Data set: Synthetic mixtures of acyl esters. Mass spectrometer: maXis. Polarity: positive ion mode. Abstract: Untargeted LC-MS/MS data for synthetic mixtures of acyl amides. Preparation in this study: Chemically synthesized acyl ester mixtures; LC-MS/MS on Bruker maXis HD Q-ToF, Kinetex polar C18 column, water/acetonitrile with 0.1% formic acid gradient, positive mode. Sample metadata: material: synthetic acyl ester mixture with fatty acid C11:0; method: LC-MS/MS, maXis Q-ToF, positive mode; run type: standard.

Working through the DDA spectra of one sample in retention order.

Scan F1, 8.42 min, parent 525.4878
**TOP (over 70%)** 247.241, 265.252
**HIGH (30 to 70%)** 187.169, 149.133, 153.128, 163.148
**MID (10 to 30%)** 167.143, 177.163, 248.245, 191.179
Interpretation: Composition C33H65O4+; not identified further. Class: Fatty Acyls.
Peaks:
m/z 149.133 C11H17+
m/z 153.128 C10H17O+
m/z 163.148 C12H19+
m/z 167.143 C11H19O+
m/z 187.169 C11H23O2+
m/z 191.179 C14H23+
m/z 247.241 C18H31+
m/z 265.252 C18H33O+

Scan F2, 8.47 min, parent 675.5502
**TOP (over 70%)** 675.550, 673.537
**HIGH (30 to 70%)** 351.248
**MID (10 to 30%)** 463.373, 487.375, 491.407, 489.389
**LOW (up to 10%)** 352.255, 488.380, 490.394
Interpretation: No confident match or formula.

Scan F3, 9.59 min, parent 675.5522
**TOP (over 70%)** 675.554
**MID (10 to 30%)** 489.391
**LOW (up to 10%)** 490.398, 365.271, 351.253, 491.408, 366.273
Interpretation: C40H76NaO6+; most likely C40H76O6 as [M+Na]+. No structure assigned. Class: Glycerolipids.
Peaks:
m/z 351.253 C21H35O4+
m/z 489.391 C29H54NaO4+
m/z 675.554 C40H76NaO6+ precursor

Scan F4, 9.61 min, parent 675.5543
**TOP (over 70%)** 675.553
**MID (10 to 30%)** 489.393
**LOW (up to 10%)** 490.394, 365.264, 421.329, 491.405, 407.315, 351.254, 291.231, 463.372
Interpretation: C40H76NaO6+; most likely C40H76O6 as [M+Na]+. No structure assigned. Class: Glycerolipids.
Peaks:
m/z 291.231 C19H31O2+
m/z 351.254 C21H35O4+
m/z 407.315 C25H43O4+
m/z 421.329 C24H46NaO4+
m/z 489.393 C29H54NaO4+
m/z 675.553 C40H76NaO6+ precursor
